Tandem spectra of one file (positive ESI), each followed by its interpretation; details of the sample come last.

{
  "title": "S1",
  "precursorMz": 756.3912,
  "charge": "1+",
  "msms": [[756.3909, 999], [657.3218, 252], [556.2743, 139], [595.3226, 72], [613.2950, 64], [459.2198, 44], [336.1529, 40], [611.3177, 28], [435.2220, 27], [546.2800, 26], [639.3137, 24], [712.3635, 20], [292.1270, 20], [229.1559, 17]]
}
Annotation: Not annotated. Observed at 2.6 min.

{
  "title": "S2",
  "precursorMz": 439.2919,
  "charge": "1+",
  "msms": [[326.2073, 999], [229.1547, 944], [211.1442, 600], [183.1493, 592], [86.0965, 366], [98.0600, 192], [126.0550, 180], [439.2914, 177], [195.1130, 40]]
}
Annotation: C22H39N4O5+; most likely C22H38N4O5 as [M+H]+. No structure assigned. Observed at 2.4 min.
Peaks:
439.2914 = C22H39N4O5+ precursor
326.2073 = C16H28N3O4+
229.1547 = C11H21N2O3+
211.1442 = C11H19N2O2+
183.1493 = C10H19N2O+
126.0550 = C6H8NO2+
98.0600 = C5H8NO+
86.0965 = C5H12N+
Candidates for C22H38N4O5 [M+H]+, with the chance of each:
CC(C)CC(N)C(=O)N1CCCC1C(=O)N1CCCC1C(=O)NC(CC(C)C)C(=O)O: 0.09
CCC(C)C(N)C(=O)N1CCCC1C(=O)N1CCCC1C(=O)NC(CC(C)C)C(=O)O (in silico): 0.07
CCC(C)C(NC(=O)C1CCCN1C(=O)C1CCCN1C(=O)C(N)CC(C)C)C(=O)O (in silico): 0.04
CCC(C)C(N)C(=O)N1CCCC1C(=O)N1CCCC1C(=O)NC(C(=O)O)C(C)CC (in silico): 0.04
other: 0.76

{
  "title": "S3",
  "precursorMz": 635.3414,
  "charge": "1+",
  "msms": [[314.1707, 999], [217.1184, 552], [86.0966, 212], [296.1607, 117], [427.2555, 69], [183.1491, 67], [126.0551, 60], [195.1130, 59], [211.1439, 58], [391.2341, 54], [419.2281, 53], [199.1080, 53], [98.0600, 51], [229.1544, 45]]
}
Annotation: C30H47N6O9+; most likely C30H46N6O9 as [M+H]+. No structure assigned. Observed at 2.4 min.
Peaks:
427.2555 = C20H35N4O6+
314.1707 = C14H24N3O5+
296.1607 = C14H22N3O4+
229.1544 = C11H21N2O3+
217.1184 = C9H17N2O4+
211.1439 = C11H19N2O2+
199.1080 = C9H15N2O3+
195.1130 = C10H15N2O2+
183.1491 = C10H19N2O+
126.0551 = C6H8NO2+
98.0600 = C5H8NO+
86.0966 = C5H12N+
Candidates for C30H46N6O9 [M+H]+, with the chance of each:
CC(C)CC(NC(=O)C1CCCN1C(=O)C1CCC(=O)N1)C(=O)N1CCCC1C(=O)N1CCCC1C(=O)NC(C(=O)O)C(C)O (in silico): 0.13
CCC(C)C(NC(=O)C1CCCN1C(=O)C1CCC(=O)N1)C(=O)N1CCCC1C(=O)N1CCCC1C(=O)NC(C(=O)O)C(C)O (in silico): 0.03
other: 0.84

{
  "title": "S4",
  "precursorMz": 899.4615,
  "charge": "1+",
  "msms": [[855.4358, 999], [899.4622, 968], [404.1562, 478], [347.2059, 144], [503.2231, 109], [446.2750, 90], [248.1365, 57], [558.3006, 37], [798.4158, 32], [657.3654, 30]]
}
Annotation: Unknown. Observed at 3.0 min.

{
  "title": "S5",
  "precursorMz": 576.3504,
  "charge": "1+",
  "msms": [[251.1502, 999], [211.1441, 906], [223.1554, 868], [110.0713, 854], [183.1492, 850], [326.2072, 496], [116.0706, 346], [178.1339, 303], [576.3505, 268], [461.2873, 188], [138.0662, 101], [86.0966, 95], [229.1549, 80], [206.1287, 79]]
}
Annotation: C28H46N7O6+; most likely C28H45N7O6 as [M+H]+. No structure assigned. Observed at 2.4 min.
Peaks:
576.3505 = C28H46N7O6+ precursor
461.2873 = C23H37N6O4+
326.2072 = C16H28N3O4+
251.1502 = C12H19N4O2+
229.1549 = C11H21N2O3+
223.1554 = C11H19N4O+
211.1441 = C11H19N2O2+
206.1287 = C11H16N3O+
183.1492 = C10H19N2O+
178.1339 = C10H16N3+
138.0662 = C6H8N3O+
116.0706 = C5H10NO2+
110.0713 = C5H8N3+
86.0966 = C5H12N+
Candidates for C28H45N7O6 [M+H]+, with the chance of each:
CC(C)CC(NC(=O)C1CCCN1C(=O)C(CC(C)C)NC(=O)C(N)Cc1cnc[nH]1)C(=O)N1CCCC1C(=O)O: 0.30
CC(C)CC(N)C(=O)NC(Cc1cnc[nH]1)C(=O)N1CCCC1C(=O)NC(CC(C)C)C(=O)N1CCCC1C(=O)O (in silico): 0.04
other: 0.66

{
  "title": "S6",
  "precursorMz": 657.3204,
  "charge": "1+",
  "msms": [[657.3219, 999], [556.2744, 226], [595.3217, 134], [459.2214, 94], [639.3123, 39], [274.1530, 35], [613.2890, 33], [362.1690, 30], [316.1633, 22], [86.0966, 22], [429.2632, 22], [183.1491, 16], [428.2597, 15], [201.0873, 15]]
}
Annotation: C30H46N6NaO9+; most likely C30H46N6O9 as [M+Na]+. No structure assigned. Observed at 2.5 min.
Peaks:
657.3219 = C30H46N6NaO9+ precursor
639.3123 = C30H44N6NaO8+ loss of H2O
595.3217 = C29H44N6NaO6+ loss of CH2O3
556.2744 = C26H39N5NaO7+
362.1690 = C16H25N3NaO5+
316.1633 = C15H23N3NaO3+
274.1530 = C13H21N3NaO2+
201.0873 = C8H13N2O4+
183.1491 = C10H19N2O+
86.0966 = C5H12N+
Candidates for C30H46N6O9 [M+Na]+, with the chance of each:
CC(C)CC(NC(=O)C1CCCN1C(=O)C1CCC(=O)N1)C(=O)N1CCCC1C(=O)N1CCCC1C(=O)NC(C(=O)O)C(C)O (in silico): 0.13
CCC(C)C(NC(=O)C1CCCN1C(=O)C1CCC(=O)N1)C(=O)N1CCCC1C(=O)N1CCCC1C(=O)NC(C(=O)O)C(C)O (in silico): 0.07
other: 0.80

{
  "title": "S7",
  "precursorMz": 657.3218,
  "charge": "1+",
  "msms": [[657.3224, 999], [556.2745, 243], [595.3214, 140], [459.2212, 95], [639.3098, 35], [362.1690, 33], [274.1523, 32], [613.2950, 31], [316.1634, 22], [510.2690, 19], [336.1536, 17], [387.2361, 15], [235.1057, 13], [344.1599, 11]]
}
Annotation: C30H46N6NaO9+; most likely C30H46N6O9 as [M+Na]+. No structure assigned. Observed at 2.2 min.
Peaks:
657.3224 = C30H46N6NaO9+ precursor
639.3098 = C30H44N6NaO8+ loss of H2O
613.2950 = C28H42N6NaO8+ loss of C2H4O
595.3214 = C29H44N6NaO6+ loss of CH2O3
556.2745 = C26H39N5NaO7+
362.1690 = C16H25N3NaO5+
336.1536 = C14H23N3NaO5+
316.1634 = C15H23N3NaO3+
274.1523 = C13H21N3NaO2+
235.1057 = C10H16N2NaO3+
Candidates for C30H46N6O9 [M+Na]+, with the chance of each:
CC(C)CC(NC(=O)C1CCCN1C(=O)C1CCC(=O)N1)C(=O)N1CCCC1C(=O)N1CCCC1C(=O)NC(C(=O)O)C(C)O (in silico): 0.13
CCC(C)C(NC(=O)C1CCCN1C(=O)C1CCC(=O)N1)C(=O)N1CCCC1C(=O)N1CCCC1C(=O)NC(C(=O)O)C(C)O (in silico): 0.07
other: 0.80

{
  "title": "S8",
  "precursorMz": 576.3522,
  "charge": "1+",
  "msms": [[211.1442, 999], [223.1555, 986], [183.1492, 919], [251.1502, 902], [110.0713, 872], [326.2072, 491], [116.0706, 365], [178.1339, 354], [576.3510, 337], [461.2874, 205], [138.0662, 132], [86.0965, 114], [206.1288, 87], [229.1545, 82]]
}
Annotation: C28H46N7O6+; most likely C28H45N7O6 as [M+H]+. No structure assigned. Class: Polypeptides. Observed at 2.2 min.
Peaks:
576.3510 = C28H46N7O6+ precursor
461.2874 = C23H37N6O4+
326.2072 = C16H28N3O4+
251.1502 = C12H19N4O2+
229.1545 = C11H21N2O3+
223.1555 = C11H19N4O+
211.1442 = C11H19N2O2+
206.1288 = C11H16N3O+
183.1492 = C10H19N2O+
178.1339 = C10H16N3+
138.0662 = C6H8N3O+
116.0706 = C5H10NO2+
110.0713 = C5H8N3+
86.0965 = C5H12N+
Candidates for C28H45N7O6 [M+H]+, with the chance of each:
CC(C)CC(NC(=O)C1CCCN1C(=O)C(CC(C)C)NC(=O)C(N)Cc1cnc[nH]1)C(=O)N1CCCC1C(=O)O: 0.30
CC(C)CC(N)C(=O)NC(Cc1cnc[nH]1)C(=O)N1CCCC1C(=O)NC(CC(C)C)C(=O)N1CCCC1C(=O)O (in silico): 0.04
other: 0.66

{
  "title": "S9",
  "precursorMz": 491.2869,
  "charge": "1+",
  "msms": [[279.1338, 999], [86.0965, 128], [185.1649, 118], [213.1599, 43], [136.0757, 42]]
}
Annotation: C25H39N4O6+; most likely C25H38N4O6 as [M+H]+. No structure assigned. Observed at 2.2 min.
Peaks:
279.1338 = C14H19N2O4+
213.1599 = C11H21N2O2+
185.1649 = C10H21N2O+
136.0757 = C8H10NO+
86.0965 = C5H12N+
Candidates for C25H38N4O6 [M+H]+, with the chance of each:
CCC(C)C(NC(=O)C(N)C(C)C)C(=O)N1CCCC1C(=O)NC(Cc1ccc(O)cc1)C(=O)O (in silico): 0.05
CC(C)CC(N)C(=O)NC(C(=O)N1CCCC1C(=O)NC(Cc1ccc(O)cc1)C(=O)O)C(C)C (in silico): 0.03
CCC(C)C(N)C(=O)NC(C(=O)N1CCCC1C(=O)NC(Cc1ccc(O)cc1)C(=O)O)C(C)C (in silico): 0.03
CC(C)CC(NC(=O)C(N)C(C)C)C(=O)N1CCCC1C(=O)NC(Cc1ccc(O)cc1)C(=O)O (in silico): 0.03
other: 0.86

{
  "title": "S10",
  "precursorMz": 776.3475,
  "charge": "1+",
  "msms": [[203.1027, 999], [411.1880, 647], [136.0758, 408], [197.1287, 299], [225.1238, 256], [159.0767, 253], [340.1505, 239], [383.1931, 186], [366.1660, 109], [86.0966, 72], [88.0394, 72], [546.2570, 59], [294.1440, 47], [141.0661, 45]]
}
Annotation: C35H50N7O13+; most likely C35H49N7O13 as [M+H]+. No structure assigned. Class: Polypeptides. Observed at 2.3 min.
Peaks:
546.2570 = C26H36N5O8+
411.1880 = C18H27N4O7+
383.1931 = C17H27N4O6+
366.1660 = C17H24N3O6+
340.1505 = C15H22N3O6+
225.1238 = C11H17N2O3+
203.1027 = C8H15N2O4+
197.1287 = C10H17N2O2+
159.0767 = C6H11N2O3+
141.0661 = C6H9N2O2+
136.0758 = C8H10NO+
88.0394 = C3H6NO2+
86.0966 = C5H12N+
Candidates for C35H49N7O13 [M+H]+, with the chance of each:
CC(C)CC(NC(=O)C1CCC(=O)N1)C(=O)NC(CC(=O)O)C(=O)NC(C)C(=O)NC(Cc1ccc(O)cc1)C(=O)N1CCCC1C(=O)NC(CO)C(=O)O (in silico): 0.10
other: 0.90

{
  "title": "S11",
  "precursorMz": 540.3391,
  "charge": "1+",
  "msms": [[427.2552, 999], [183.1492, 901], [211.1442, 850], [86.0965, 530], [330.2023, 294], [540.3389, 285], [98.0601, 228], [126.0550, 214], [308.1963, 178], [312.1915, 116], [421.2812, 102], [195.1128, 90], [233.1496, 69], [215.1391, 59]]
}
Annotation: C26H46N5O7+; most likely C26H45N5O7 as [M+H]+. No structure assigned. Observed at 2.4 min.
Peaks:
540.3389 = C26H46N5O7+ precursor
427.2552 = C20H35N4O6+
421.2812 = C22H37N4O4+
330.2023 = C15H28N3O5+
312.1915 = C15H26N3O4+
308.1963 = C16H26N3O3+
233.1496 = C10H21N2O4+
215.1391 = C10H19N2O3+
211.1442 = C11H19N2O2+
195.1128 = C10H15N2O2+
183.1492 = C10H19N2O+
126.0550 = C6H8NO2+
98.0601 = C5H8NO+
86.0965 = C5H12N+
Candidates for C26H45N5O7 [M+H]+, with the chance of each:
CCC(C)C(N)C(=O)N1CCCC1C(=O)N1CCCC1C(=O)NC(CC(C)C)C(=O)NC(C(=O)O)C(C)O: 0.46
CCC(C)C(N)C(=O)N1CCCC1C(=O)N1CCCC1C(=O)NC(C(=O)NC(C(=O)O)C(C)O)C(C)CC (in silico): 0.04
CC(C)CC(N)C(=O)N1CCCC1C(=O)N1CCCC1C(=O)NC(CC(C)C)C(=O)NC(C(=O)O)C(C)O (in silico): 0.03
other: 0.47

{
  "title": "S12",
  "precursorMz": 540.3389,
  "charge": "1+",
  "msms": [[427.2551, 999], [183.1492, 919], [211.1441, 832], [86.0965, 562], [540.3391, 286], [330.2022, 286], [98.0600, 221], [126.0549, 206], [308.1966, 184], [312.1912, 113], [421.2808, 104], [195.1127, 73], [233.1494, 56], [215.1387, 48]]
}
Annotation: C26H46N5O7+; most likely C26H45N5O7 as [M+H]+. No structure assigned. Observed at 2.5 min.
Peaks:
540.3391 = C26H46N5O7+ precursor
427.2551 = C20H35N4O6+
421.2808 = C22H37N4O4+
330.2022 = C15H28N3O5+
312.1912 = C15H26N3O4+
308.1966 = C16H26N3O3+
233.1494 = C10H21N2O4+
215.1387 = C10H19N2O3+
211.1441 = C11H19N2O2+
195.1127 = C10H15N2O2+
183.1492 = C10H19N2O+
126.0549 = C6H8NO2+
98.0600 = C5H8NO+
86.0965 = C5H12N+
Candidates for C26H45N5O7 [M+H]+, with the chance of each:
CCC(C)C(N)C(=O)N1CCCC1C(=O)N1CCCC1C(=O)NC(CC(C)C)C(=O)NC(C(=O)O)C(C)O: 0.46
CCC(C)C(N)C(=O)N1CCCC1C(=O)N1CCCC1C(=O)NC(C(=O)NC(C(=O)O)C(C)O)C(C)CC (in silico): 0.04
CC(C)CC(N)C(=O)N1CCCC1C(=O)N1CCCC1C(=O)NC(CC(C)C)C(=O)NC(C(=O)O)C(C)O (in silico): 0.03
other: 0.47

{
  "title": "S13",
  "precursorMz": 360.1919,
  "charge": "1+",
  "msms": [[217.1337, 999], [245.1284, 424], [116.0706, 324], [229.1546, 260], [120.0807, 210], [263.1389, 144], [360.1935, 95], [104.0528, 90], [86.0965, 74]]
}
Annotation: Ion formula C19H26N3O4+; adduct and structure open. Possibly formed in the source. Observed at 2.2 min.
Peaks:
360.1935 = C19H26N3O4+ precursor
263.1389 = C14H19N2O3+ loss of C5H7NO
245.1284 = C14H17N2O2+
229.1546 = C11H21N2O3+
217.1337 = C13H17N2O+
120.0807 = C8H10N+
116.0706 = C5H10NO2+
86.0965 = C5H12N+

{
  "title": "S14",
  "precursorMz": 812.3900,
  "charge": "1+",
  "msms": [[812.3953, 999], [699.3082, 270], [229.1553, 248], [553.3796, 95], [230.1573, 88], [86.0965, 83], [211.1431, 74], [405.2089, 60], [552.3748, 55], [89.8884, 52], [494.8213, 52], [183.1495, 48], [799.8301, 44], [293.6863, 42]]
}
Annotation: No annotation. Observed at 3.1 min.

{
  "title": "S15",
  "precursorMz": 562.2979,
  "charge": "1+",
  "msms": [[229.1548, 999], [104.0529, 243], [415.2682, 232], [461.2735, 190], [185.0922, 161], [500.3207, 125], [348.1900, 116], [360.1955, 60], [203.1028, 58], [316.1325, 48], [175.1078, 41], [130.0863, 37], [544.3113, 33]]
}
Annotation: Not annotated. Observed at 2.4 min.

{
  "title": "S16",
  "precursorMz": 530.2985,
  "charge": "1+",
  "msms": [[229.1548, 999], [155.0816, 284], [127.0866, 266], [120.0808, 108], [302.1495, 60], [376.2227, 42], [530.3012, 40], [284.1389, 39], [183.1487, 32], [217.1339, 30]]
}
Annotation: C27H40N5O6+; most likely C27H39N5O6 as [M+H]+. No structure assigned. Class: Polypeptides. Observed at 2.9 min.
Peaks:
530.3012 = C27H40N5O6+ precursor
376.2227 = C20H30N3O4+
302.1495 = C16H20N3O3+
229.1548 = C11H21N2O3+
155.0816 = C7H11N2O2+
127.0866 = C6H11N2O+
120.0808 = C8H10N+
Candidates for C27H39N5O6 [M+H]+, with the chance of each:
CCC(C)C(NC(=O)C1CCCN1C(=O)C(Cc1ccccc1)NC(=O)C1CCCN1C(=O)CN)C(=O)O: 0.49
CC(C)CC(NC(=O)C1CCCN1C(=O)C(Cc1ccccc1)NC(=O)C1CCCN1C(=O)CN)C(=O)O: 0.21
other: 0.30

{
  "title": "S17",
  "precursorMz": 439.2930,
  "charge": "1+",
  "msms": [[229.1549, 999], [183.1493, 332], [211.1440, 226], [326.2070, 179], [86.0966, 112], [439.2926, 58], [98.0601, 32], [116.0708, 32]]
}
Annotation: C22H39N4O5+; most likely C22H38N4O5 as [M+H]+. No structure assigned. Observed at 2.8 min.
Peaks:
439.2926 = C22H39N4O5+ precursor
326.2070 = C16H28N3O4+
229.1549 = C11H21N2O3+
211.1440 = C11H19N2O2+
183.1493 = C10H19N2O+
86.0966 = C5H12N+
Candidates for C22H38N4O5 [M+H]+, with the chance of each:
CC(C)CC(N)C(=O)N1CCCC1C(=O)N1CCCC1C(=O)NC(CC(C)C)C(=O)O: 0.13
CCC(C)C(N)C(=O)N1CCCC1C(=O)N1CCCC1C(=O)NC(CC(C)C)C(=O)O (in silico): 0.06
CCC(C)C(N)C(=O)N1CCCC1C(=O)N1CCCC1C(=O)NC(C(=O)O)C(C)CC (in silico): 0.05
CCC(C)C(NC(=O)C1CCCN1C(=O)C1CCCN1C(=O)C(N)CC(C)C)C(=O)O (in silico): 0.04
other: 0.72

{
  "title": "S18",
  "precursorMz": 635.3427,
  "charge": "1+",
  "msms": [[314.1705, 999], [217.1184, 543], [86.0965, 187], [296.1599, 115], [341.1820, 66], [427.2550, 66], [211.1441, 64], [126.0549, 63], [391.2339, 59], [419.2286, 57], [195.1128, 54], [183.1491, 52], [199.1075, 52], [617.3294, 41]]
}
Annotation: C30H47N6O9+; most likely C30H46N6O9 as [M+H]+. No structure assigned. Class: Polypeptides. Observed at 2.2 min.
Peaks:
617.3294 = C30H45N6O8+ loss of H2O
427.2550 = C20H35N4O6+
314.1705 = C14H24N3O5+
296.1599 = C14H22N3O4+
217.1184 = C9H17N2O4+
211.1441 = C11H19N2O2+
199.1075 = C9H15N2O3+
195.1128 = C10H15N2O2+
183.1491 = C10H19N2O+
126.0549 = C6H8NO2+
86.0965 = C5H12N+
Candidates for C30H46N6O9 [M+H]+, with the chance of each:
CC(C)CC(NC(=O)C1CCCN1C(=O)C1CCC(=O)N1)C(=O)N1CCCC1C(=O)N1CCCC1C(=O)NC(C(=O)O)C(C)O (in silico): 0.13
CCC(C)C(NC(=O)C1CCCN1C(=O)C1CCC(=O)N1)C(=O)N1CCCC1C(=O)N1CCCC1C(=O)NC(C(=O)O)C(C)O (in silico): 0.03
other: 0.84

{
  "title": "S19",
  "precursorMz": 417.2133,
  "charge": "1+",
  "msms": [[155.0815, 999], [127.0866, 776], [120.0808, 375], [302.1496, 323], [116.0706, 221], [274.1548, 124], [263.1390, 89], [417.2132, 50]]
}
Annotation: C21H29N4O5+; most likely C21H28N4O5 as [M+H]+. No structure assigned. Observed at 2.3 min.
Peaks:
417.2132 = C21H29N4O5+ precursor
302.1496 = C16H20N3O3+
274.1548 = C15H20N3O2+
263.1390 = C14H19N2O3+
155.0815 = C7H11N2O2+
127.0866 = C6H11N2O+
120.0808 = C8H10N+
116.0706 = C5H10NO2+
Candidates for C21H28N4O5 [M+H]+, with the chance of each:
NCC(=O)N1CCCC1C(=O)NC(Cc1ccccc1)C(=O)N1CCCC1C(=O)O (in silico): 0.21
other: 0.79

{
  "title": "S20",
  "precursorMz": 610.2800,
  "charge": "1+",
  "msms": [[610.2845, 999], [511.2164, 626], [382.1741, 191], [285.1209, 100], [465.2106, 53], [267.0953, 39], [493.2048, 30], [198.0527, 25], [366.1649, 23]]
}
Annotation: No annotation. Observed at 2.6 min.

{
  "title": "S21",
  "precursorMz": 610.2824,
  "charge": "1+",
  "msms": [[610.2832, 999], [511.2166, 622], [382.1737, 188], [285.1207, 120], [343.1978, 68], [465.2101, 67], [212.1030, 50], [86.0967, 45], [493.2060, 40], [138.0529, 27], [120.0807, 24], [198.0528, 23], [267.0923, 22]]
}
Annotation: Unassigned. Observed at 2.6 min.

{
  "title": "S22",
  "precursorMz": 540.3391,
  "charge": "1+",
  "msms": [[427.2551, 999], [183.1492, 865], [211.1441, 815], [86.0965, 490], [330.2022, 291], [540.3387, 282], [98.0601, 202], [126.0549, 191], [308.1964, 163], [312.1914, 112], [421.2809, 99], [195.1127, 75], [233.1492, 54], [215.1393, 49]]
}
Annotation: C26H46N5O7+; most likely C26H45N5O7 as [M+H]+. No structure assigned. Observed at 2.3 min.
Peaks:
540.3387 = C26H46N5O7+ precursor
427.2551 = C20H35N4O6+
421.2809 = C22H37N4O4+
330.2022 = C15H28N3O5+
312.1914 = C15H26N3O4+
308.1964 = C16H26N3O3+
233.1492 = C10H21N2O4+
215.1393 = C10H19N2O3+
211.1441 = C11H19N2O2+
195.1127 = C10H15N2O2+
183.1492 = C10H19N2O+
126.0549 = C6H8NO2+
98.0601 = C5H8NO+
86.0965 = C5H12N+
Candidates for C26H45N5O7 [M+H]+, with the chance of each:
CCC(C)C(N)C(=O)N1CCCC1C(=O)N1CCCC1C(=O)NC(CC(C)C)C(=O)NC(C(=O)O)C(C)O: 0.46
CCC(C)C(N)C(=O)N1CCCC1C(=O)N1CCCC1C(=O)NC(C(=O)NC(C(=O)O)C(C)O)C(C)CC (in silico): 0.04
CC(C)CC(N)C(=O)N1CCCC1C(=O)N1CCCC1C(=O)NC(CC(C)C)C(=O)NC(C(=O)O)C(C)O (in silico): 0.03
other: 0.47

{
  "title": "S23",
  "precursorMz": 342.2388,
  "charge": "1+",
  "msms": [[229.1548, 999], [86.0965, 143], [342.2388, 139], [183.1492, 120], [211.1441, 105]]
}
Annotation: C17H31N3O4, seen as [M+H]+. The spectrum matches diprotin A, CCC(C)C(N)C(=O)N1CCCC1C(=O)NC(C(=O)O)C(C)CC (MSI level 2). Regioisomers cannot be ruled out by MS2. Observed at 2.2 min.
Peaks:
342.2388 = C17H32N3O4+ precursor
229.1548 = C11H21N2O3+
211.1441 = C11H19N2O2+
183.1492 = C10H19N2O+
86.0965 = C5H12N+

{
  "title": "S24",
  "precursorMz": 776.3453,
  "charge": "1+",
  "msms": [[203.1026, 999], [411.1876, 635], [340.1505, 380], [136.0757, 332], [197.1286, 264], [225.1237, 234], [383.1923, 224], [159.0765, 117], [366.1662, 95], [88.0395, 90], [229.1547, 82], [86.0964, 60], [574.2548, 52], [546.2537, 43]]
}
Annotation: C35H50N7O13+; most likely C35H49N7O13 as [M+H]+. No structure assigned. Observed at 2.4 min.
Peaks:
574.2548 = C32H36N3O7+
366.1662 = C17H24N3O6+
340.1505 = C15H22N3O6+
229.1547 = C11H21N2O3+
225.1237 = C11H17N2O3+
203.1026 = C8H15N2O4+
197.1286 = C10H17N2O2+
159.0765 = C6H11N2O3+
136.0757 = C8H10NO+
88.0395 = C3H6NO2+
86.0964 = C5H12N+
Candidates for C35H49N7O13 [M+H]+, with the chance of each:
CC(C)CC(NC(=O)C1CCC(=O)N1)C(=O)NC(CC(=O)O)C(=O)NC(C)C(=O)NC(Cc1ccc(O)cc1)C(=O)N1CCCC1C(=O)NC(CO)C(=O)O (in silico): 0.10
other: 0.90

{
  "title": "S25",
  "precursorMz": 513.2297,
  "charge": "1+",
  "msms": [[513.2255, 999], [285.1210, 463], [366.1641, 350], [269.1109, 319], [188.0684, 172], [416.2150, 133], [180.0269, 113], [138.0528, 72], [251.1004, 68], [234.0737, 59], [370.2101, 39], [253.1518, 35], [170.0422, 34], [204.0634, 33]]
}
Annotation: No annotation. Observed at 2.3 min.

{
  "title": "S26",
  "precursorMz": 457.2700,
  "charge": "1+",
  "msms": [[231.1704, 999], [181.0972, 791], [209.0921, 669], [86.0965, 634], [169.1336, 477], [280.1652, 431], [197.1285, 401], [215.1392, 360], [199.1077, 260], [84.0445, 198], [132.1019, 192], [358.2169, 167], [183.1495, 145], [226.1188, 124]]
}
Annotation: Level 4: C26H36N2O5 | [M+H]+. Observed at 2.2 min.
Peaks:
358.2169 = C25H28NO+ loss of CH9NO4
231.1704 = C11H23N2O3+
215.1392 = C10H19N2O3+
209.0921 = C10H13N2O3+
199.1077 = C9H15N2O3+
197.1285 = C10H17N2O2+
183.1495 = C10H19N2O+
181.0972 = C9H13N2O2+
169.1336 = C9H17N2O+
132.1019 = C6H14NO2+
86.0965 = C5H12N+
84.0445 = C4H6NO+

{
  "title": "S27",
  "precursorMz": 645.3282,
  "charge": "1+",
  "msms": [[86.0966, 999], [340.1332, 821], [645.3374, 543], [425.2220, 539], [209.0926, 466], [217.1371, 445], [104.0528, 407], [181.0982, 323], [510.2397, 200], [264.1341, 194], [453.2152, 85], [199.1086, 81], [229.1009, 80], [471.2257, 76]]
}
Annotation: Unassigned. Observed at 2.7 min.

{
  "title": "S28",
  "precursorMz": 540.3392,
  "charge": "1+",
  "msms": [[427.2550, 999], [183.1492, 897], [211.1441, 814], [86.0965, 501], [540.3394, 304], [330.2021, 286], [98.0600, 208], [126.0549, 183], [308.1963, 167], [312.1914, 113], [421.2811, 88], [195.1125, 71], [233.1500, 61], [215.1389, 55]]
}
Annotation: C26H46N5O7+; most likely C26H45N5O7 as [M+H]+. No structure assigned. Observed at 2.6 min.
Peaks:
540.3394 = C26H46N5O7+ precursor
427.2550 = C20H35N4O6+
421.2811 = C22H37N4O4+
330.2021 = C15H28N3O5+
312.1914 = C15H26N3O4+
308.1963 = C16H26N3O3+
233.1500 = C10H21N2O4+
215.1389 = C10H19N2O3+
211.1441 = C11H19N2O2+
195.1125 = C10H15N2O2+
183.1492 = C10H19N2O+
126.0549 = C6H8NO2+
98.0600 = C5H8NO+
86.0965 = C5H12N+
Candidates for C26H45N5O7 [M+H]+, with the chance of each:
CCC(C)C(N)C(=O)N1CCCC1C(=O)N1CCCC1C(=O)NC(CC(C)C)C(=O)NC(C(=O)O)C(C)O: 0.46
CCC(C)C(N)C(=O)N1CCCC1C(=O)N1CCCC1C(=O)NC(C(=O)NC(C(=O)O)C(C)O)C(C)CC (in silico): 0.04
CC(C)CC(N)C(=O)N1CCCC1C(=O)N1CCCC1C(=O)NC(CC(C)C)C(=O)NC(C(=O)O)C(C)O (in silico): 0.03
other: 0.47

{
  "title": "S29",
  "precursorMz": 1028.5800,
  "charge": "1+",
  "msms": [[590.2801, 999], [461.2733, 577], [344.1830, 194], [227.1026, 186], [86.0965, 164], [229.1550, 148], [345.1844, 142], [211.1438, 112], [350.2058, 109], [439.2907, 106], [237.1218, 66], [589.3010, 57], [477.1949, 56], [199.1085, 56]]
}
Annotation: No annotation. Observed at 2.6 min.

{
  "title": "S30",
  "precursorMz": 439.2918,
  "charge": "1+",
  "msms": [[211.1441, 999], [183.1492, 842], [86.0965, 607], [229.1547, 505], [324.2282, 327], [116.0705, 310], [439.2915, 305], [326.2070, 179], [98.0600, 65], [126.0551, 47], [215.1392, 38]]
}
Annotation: C22H39N4O5+; most likely C22H38N4O5 as [M+H]+. No structure assigned. Observed at 2.7 min.
Peaks:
439.2915 = C22H39N4O5+ precursor
326.2070 = C16H28N3O4+
324.2282 = C17H30N3O3+
229.1547 = C11H21N2O3+
211.1441 = C11H19N2O2+
183.1492 = C10H19N2O+
126.0551 = C6H8NO2+
116.0705 = C5H10NO2+
98.0600 = C5H8NO+
86.0965 = C5H12N+
Candidates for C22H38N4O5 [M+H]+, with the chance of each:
CC(C)CC(N)C(=O)N1CCCC1C(=O)NC(CC(C)C)C(=O)N1CCCC1C(=O)O (in silico): 0.07
CCC(C)C(N)C(=O)N1CCCC1C(=O)NC(CC(C)C)C(=O)N1CCCC1C(=O)O (in silico): 0.04
CCC(C)C(NC(=O)C1CCCN1C(=O)C(N)CC(C)C)C(=O)N1CCCC1C(=O)O (in silico): 0.03
other: 0.86

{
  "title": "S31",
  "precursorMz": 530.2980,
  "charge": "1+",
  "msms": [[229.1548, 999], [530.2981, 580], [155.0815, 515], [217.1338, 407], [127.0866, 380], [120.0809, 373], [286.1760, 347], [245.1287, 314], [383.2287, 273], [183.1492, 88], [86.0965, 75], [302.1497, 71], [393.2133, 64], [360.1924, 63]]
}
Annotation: C27H40N5O6+; most likely C27H39N5O6 as [M+H]+. No structure assigned. Observed at 2.7 min.
Peaks:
530.2981 = C27H40N5O6+ precursor
393.2133 = C19H29N4O5+
383.2287 = C18H31N4O5+
360.1924 = C19H26N3O4+
302.1497 = C16H20N3O3+
286.1760 = C13H24N3O4+
245.1287 = C14H17N2O2+
229.1548 = C11H21N2O3+
217.1338 = C13H17N2O+
183.1492 = C10H19N2O+
155.0815 = C7H11N2O2+
127.0866 = C6H11N2O+
120.0809 = C8H10N+
86.0965 = C5H12N+
Candidates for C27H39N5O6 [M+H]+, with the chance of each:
CCC(C)C(NC(=O)C1CCCN1C(=O)CNC(=O)C1CCCN1C(=O)C(N)Cc1ccccc1)C(=O)O: 0.30
CC(C)CC(NC(=O)C1CCCN1C(=O)CNC(=O)C1CCCN1C(=O)C(N)Cc1ccccc1)C(=O)O (in silico): 0.07
other: 0.63

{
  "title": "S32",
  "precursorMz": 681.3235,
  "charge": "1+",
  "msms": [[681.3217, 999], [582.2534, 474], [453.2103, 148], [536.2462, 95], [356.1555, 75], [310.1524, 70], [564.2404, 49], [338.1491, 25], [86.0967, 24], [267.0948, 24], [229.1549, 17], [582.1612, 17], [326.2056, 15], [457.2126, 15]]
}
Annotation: C32H46N6NaO9+; most likely C32H46N6O9 as [M+Na]+. No structure assigned. Observed at 2.7 min.
Peaks:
681.3217 = C32H46N6NaO9+ precursor
582.2534 = C27H37N5NaO8+ loss of C5H9NO
536.2462 = C23H37N4NaO9+•
310.1524 = C16H21N3NaO2+
267.0948 = C10H16N2NaO5+
86.0967 = C5H12N+

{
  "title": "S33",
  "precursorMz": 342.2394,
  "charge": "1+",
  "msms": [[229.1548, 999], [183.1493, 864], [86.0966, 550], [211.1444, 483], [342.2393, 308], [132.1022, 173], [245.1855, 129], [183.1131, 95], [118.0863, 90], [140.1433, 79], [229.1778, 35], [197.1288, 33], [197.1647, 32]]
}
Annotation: [M+H]+ of C17H31N3O4: diprotin A, CCC(C)C(N)C(=O)N1CCCC1C(=O)NC(C(=O)O)C(C)CC, or an isomer much like it. Observed at 2.4 min.
Peaks:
342.2393 = C17H32N3O4+ precursor
245.1855 = C12H25N2O3+ loss of C5H7NO
229.1548 = C11H21N2O3+
211.1444 = C11H19N2O2+
183.1493 = C10H19N2O+
183.1131 = C9H15N2O2+
140.1433 = C9H18N+
132.1022 = C6H14NO2+
118.0863 = C5H12NO2+
86.0966 = C5H12N+
Candidates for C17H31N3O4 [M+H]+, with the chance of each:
diprotin A, CCC(C)C(N)C(=O)N1CCCC1C(=O)NC(C(=O)O)C(C)CC: 0.19
Leu-Pro-Ile, CCC(C)C(NC(=O)C1CCCN1C(=O)C(N)CC(C)C)C(=O)O: 0.07
Ile-Pro-Leu, CCC(C)C(N)C(=O)N1CCCC1C(=O)NC(CC(C)C)C(=O)O: 0.06
Leu-Pro-Leu, CC(C)CC(N)C(=O)N1CCCC1C(=O)NC(CC(C)C)C(=O)O: 0.05
other: 0.63

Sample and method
The study covers: Pseudomonas, Bacillus
Instrument: Q Exactive
Time: 96 h
Medium: LB agar
Study: Pseud Bac timecourse 2
